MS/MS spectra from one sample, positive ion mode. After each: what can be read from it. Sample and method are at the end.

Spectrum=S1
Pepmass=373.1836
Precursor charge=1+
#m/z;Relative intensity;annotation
193.1199;11;C10H18NaO2+
195.1353;4;C10H20NaO2+
201.0357;8;
203.0533;34;C6H12NaO6+
204.0559;2;
373.1841;100;C16H30NaO8+ precursor
Interpretation: C16H30NaO8+; most likely C16H30O8 as [M+Na]+. No structure assigned. It comes off at 2.8 min.

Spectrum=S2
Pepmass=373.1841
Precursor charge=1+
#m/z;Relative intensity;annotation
193.1181;8;
195.1385;4;C12H19O2+
201.0352;10;
203.0520;35;C6H12NaO6+
269.1080;3;
373.1839;100;C16H30NaO8+ precursor
Interpretation: C16H30NaO8+; most likely C16H30O8 as [M+Na]+. No structure assigned. It comes off at 2.8 min.

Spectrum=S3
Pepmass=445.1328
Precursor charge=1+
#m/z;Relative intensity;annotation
163.0385;3;
197.0782;13;C8H14NaO4+
239.0894;3;
357.1529;3;
359.1317;15;C14H24NaO9+
360.1376;5;
401.1421;100;C16H26NaO10+
402.1458;18;
403.1489;4;
445.1320;72;C17H26NaO12+ precursor
Interpretation: C17H26NaO12+; most likely C17H26O12 as [M+Na]+. No structure assigned. It comes off at 3.0 min.

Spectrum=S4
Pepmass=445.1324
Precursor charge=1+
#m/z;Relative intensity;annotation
163.0408;5;
197.0780;16;C8H14NaO4+
198.0816;3;
357.1505;4;
359.1341;17;C16H23O9+
401.1421;100;C16H26NaO10+
402.1473;17;
403.1469;5;
445.1314;60;C17H26NaO12+ precursor
Interpretation: C17H26NaO12+; most likely C17H26O12 as [M+Na]+. No structure assigned. It comes off at 3.1 min.

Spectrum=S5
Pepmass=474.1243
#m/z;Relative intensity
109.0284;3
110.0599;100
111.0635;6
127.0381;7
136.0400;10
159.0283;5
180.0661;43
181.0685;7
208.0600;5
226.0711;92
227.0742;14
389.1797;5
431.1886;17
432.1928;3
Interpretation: Unknown. It comes off at 3.1 min.

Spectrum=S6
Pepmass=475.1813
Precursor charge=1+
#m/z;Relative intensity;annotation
71.0500;3;
85.0288;7;C4H5O2+
129.0546;6;C6H9O3+
147.0650;2;
149.0600;11;C9H9O2+
167.0706;100;C9H11O3+
168.0738;11;
Interpretation: Composition C21H31O12+; not identified further. It comes off at 3.2 min.

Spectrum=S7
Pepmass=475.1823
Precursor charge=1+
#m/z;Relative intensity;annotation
127.0387;8;C6H7O3+
129.0548;7;C6H9O3+
149.0609;6;C9H9O2+
167.0712;100;C9H11O3+
168.0774;10;
225.1092;5;
227.1252;6;
389.1780;14;
429.1765;31;C20H29O10+
431.1885;42;
432.1915;14;
473.1657;47;
473.2375;7;
475.1794;63;C21H31O12+ precursor
Interpretation: Composition C21H31O12+; not identified further. It comes off at 3.2 min.

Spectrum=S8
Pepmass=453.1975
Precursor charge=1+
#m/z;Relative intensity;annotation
81.0707;16;C6H9+
85.0298;15;
109.0284;14;C6H5O2+
109.1012;16;C8H13+
123.1166;48;C9H15+
127.0393;29;C6H7O3+
139.1122;26;C9H15O+
145.0493;14;C6H9O4+
151.1126;77;C10H15O+
153.1276;40;C10H17O+
157.1231;32;C9H17O2+
159.0286;20;C6H7O5+
169.1226;100;C10H17O2+
187.1330;96;C10H19O3+
Interpretation: C19H33O12+; most likely C19H32O12 as [M+H]+. No structure assigned. It comes off at 3.3 min.

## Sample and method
Source given for the study: food metagenome
MS platform: maXis
Run details: extract: ethanol-water; material: food; method: C18 reverse phase, positive ESI, maXis Impact HD
Project: GFOP - Food - Plate1-26;28
Keywords: Food, Global FoodOmics, GFOP, Beverage
